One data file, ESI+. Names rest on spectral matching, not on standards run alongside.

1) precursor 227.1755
1) 83.0858:4 "C6H11+ loss of C6H12N2O2"
2) 90.9768:7
3) 100.1121:100 "C6H14N+ loss of C6H9NO2"
4) 209.1652:35 "C12H21N2O+ loss of H2O"
5) 227.1757:56 "precursor"
Best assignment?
The ion is C12H23N2O2+. Estimated probability 1.00. It comes off at 4.6 min.

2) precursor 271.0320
1) 92.0495:12 "C6H6N+ loss of C3H5N3O2S2"
2) 108.0445:32 "C6H6NO+ loss of C3H5N3OS2"
3) 110.0602:5 "C6H8NO+ loss of C3H3N3OS2"
4) 116.0277:5 "C3H6N3S+ loss of C6H5NO2S"
5) 156.0114:100 "C6H6NO2S+ loss of C3H5N3S"
6) 271.0320:15 "precursor"
Which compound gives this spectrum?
sulfamethizole, C9H10N4O2S2, [M+H]+, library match (level 2). SMILES O=S(=O)(Nc1nnc(C)s1)c1ccc(N)cc1. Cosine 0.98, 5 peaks. It comes off at 4.6 min.

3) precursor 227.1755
1) 83.0857:4 "C6H11+ loss of C6H12N2O2"
2) 90.9766:6
3) 100.1121:100 "C6H14N+ loss of C6H9NO2"
4) 209.1651:29 "C12H21N2O+ loss of H2O"
5) 227.1756:56 "precursor"
Identity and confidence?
The ion is C12H23N2O2+. Estimated probability 1.00. It comes off at 4.5 min.

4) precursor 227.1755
1) 83.0859:4
2) 90.9767:6
3) 100.1121:100 "C6H14N+ loss of C6H9NO2"
4) 209.1651:31 "C12H21N2O+ loss of H2O"
5) 227.1756:54 "precursor"
What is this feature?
The ion is C12H23N2O2+. Estimated probability 1.00. It comes off at 4.2 min.

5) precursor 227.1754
1) 83.0858:4
2) 90.9767:4
3) 100.1122:100 "C6H14N+ loss of C6H9NO2"
4) 209.1651:33 "C12H21N2O+ loss of H2O"
5) 227.1757:57 "precursor"
Which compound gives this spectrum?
The ion is C12H23N2O2+. Estimated probability 1.00. It comes off at 5.0 min.

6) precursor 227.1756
1) 83.0857:5 "C6H11+ loss of C6H12N2O2"
2) 90.9767:5
3) 100.1121:100 "C6H14N+ loss of C6H9NO2"
4) 209.1652:33 "C12H21N2O+ loss of H2O"
5) 227.1756:55 "precursor"
Annotation?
The ion is C12H23N2O2+. Estimated probability 1.00. It comes off at 4.0 min.

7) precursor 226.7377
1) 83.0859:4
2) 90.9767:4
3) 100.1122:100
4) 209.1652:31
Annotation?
Unassigned. It comes off at 4.3 min.

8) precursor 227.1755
1) 83.0857:5 "C6H11+ loss of C6H12N2O2"
2) 90.9766:7
3) 100.1121:100 "C6H14N+ loss of C6H9NO2"
4) 209.1650:31 "C12H21N2O+ loss of H2O"
5) 227.1755:54 "precursor"
Annotation?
The ion is C12H23N2O2+. Estimated probability 1.00. It comes off at 4.7 min.

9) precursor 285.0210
1) 92.0496:12 "C6H6N+ loss of C4H4ClN3O2S"
2) 108.0444:33 "C6H6NO+ loss of C4H4ClN3OS"
3) 110.0602:4 "C6H8NO+ loss of C4H2ClN3OS"
4) 130.0167:3 "C4H5ClN3+ loss of C6H5NO2S"
5) 156.0115:100 "C6H6NO2S+ loss of C4H4ClN3"
6) 285.0211:18 "precursor"
Which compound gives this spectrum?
C10H9ClN4O2S, seen as [M+H]+. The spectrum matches Sulfachloropyridazine, Nc1ccc(S(=O)(=O)Nc2ccc(Cl)nn2)cc1 (MSI level 2). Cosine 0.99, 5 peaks. It comes off at 5.2 min.

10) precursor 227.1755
1) 83.0856:5 "C6H11+ loss of C6H12N2O2"
2) 90.9767:7
3) 100.1121:100 "C6H14N+ loss of C6H9NO2"
4) 209.1650:32 "C12H21N2O+ loss of H2O"
5) 227.1756:59 "precursor"
Which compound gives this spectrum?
The ion is C12H23N2O2+. Estimated probability 1.00. It comes off at 4.8 min.

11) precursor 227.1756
1) 83.0858:4 "C6H11+ loss of C6H12N2O2"
2) 90.9768:8
3) 100.1122:100 "C6H14N+ loss of C6H9NO2"
4) 209.1652:34 "C12H21N2O+ loss of H2O"
5) 227.1757:60 "precursor"
Best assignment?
The ion is C12H23N2O2+. Estimated probability 1.00. It comes off at 4.9 min.

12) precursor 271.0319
1) 92.0495:11 "C6H6N+ loss of C3H5N3O2S2"
2) 108.0444:30 "C6H6NO+ loss of C3H5N3OS2"
3) 110.0602:5 "C6H8NO+ loss of C3H3N3OS2"
4) 116.0278:4 "C3H6N3S+ loss of C6H5NO2S"
5) 156.0114:100 "C6H6NO2S+ loss of C3H5N3S"
6) 271.0324:16 "precursor"
Annotation?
Level 2: sulfamethizole | C9H10N4O2S2 | [M+H]+ | Cc1nnc(NS(=O)(=O)c2ccc(N)cc2)s1. Class: Benzenoids / Benzene and substituted derivatives. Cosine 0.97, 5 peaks. It comes off at 4.7 min.

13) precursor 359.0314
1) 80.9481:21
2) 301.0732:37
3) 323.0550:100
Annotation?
No annotation. It comes off at 4.1 min.

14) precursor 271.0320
1) 92.0495:12 "C6H6N+ loss of C3H5N3O2S2"
2) 108.0444:33 "C6H6NO+ loss of C3H5N3OS2"
3) 110.0602:4 "C6H8NO+ loss of C3H3N3OS2"
4) 116.0278:5 "C3H6N3S+ loss of C6H5NO2S"
5) 156.0115:100 "C6H6NO2S+ loss of C3H5N3S"
6) 271.0321:17 "precursor"
Which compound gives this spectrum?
[M+H]+, C9H10N4O2S2, Cc1nnc(NS(=O)(=O)c2ccc(N)cc2)s1, sulfamethizole [level 2]. Class: Benzenoids / Benzene and substituted derivatives. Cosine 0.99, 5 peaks. It comes off at 4.5 min.

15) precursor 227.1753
1) 83.0858:5 "C6H11+ loss of C6H12N2O2"
2) 100.1122:100 "C6H14N+ loss of C6H9NO2"
3) 209.1653:31 "C12H21N2O+ loss of H2O"
4) 227.1759:56 "precursor"
What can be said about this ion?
The ion is C12H23N2O2+. Estimated probability 1.00. It comes off at 4.3 min.

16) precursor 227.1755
1) 83.0857:4 "C6H11+ loss of C6H12N2O2"
2) 90.9766:5
3) 100.1121:100 "C6H14N+ loss of C6H9NO2"
4) 209.1651:31 "C12H21N2O+ loss of H2O"
5) 227.1756:55 "precursor"
What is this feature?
The ion is C12H23N2O2+. Estimated probability 1.00. It comes off at 4.4 min.

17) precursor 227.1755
1) 83.0856:4
2) 90.9767:6
3) 100.1121:100 "C6H14N+ loss of C6H9NO2"
4) 209.1651:32 "C12H21N2O+ loss of H2O"
5) 227.1756:55 "precursor"
What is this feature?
The ion is C12H23N2O2+. Estimated probability 1.00. It comes off at 4.6 min.

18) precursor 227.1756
1) 83.0858:4
2) 90.9766:5
3) 100.1121:100 "C6H14N+ loss of C6H9NO2"
4) 209.1651:31 "C12H21N2O+ loss of H2O"
5) 227.1756:59 "precursor"
Which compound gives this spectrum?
The ion is C12H23N2O2+. Estimated probability 1.00. It comes off at 3.9 min.

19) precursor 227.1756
1) 83.0857:4 "C6H11+ loss of C6H12N2O2"
2) 90.9768:8
3) 100.1121:100 "C6H14N+ loss of C6H9NO2"
4) 209.1651:33 "C12H21N2O+ loss of H2O"
5) 227.1756:56 "precursor"
What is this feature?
The ion is C12H23N2O2+. Estimated probability 1.00. It comes off at 5.1 min.

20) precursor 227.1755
1) 83.0857:5 "C6H11+ loss of C6H12N2O2"
2) 90.9767:4
3) 100.1122:100 "C6H14N+ loss of C6H9NO2"
4) 209.1654:32 "C12H21N2O+ loss of H2O"
5) 227.1758:56 "precursor"
Which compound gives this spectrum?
The ion is C12H23N2O2+. Estimated probability 1.00. It comes off at 4.1 min.

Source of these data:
Instrument: Q Exactive
Preparation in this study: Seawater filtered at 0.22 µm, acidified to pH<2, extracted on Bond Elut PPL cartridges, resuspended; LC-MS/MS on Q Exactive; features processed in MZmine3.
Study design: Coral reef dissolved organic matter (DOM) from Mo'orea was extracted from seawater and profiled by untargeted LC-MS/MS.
Run type: pooled QC
Method: Q Exactive LC-MS/MS, PPL extract
Title: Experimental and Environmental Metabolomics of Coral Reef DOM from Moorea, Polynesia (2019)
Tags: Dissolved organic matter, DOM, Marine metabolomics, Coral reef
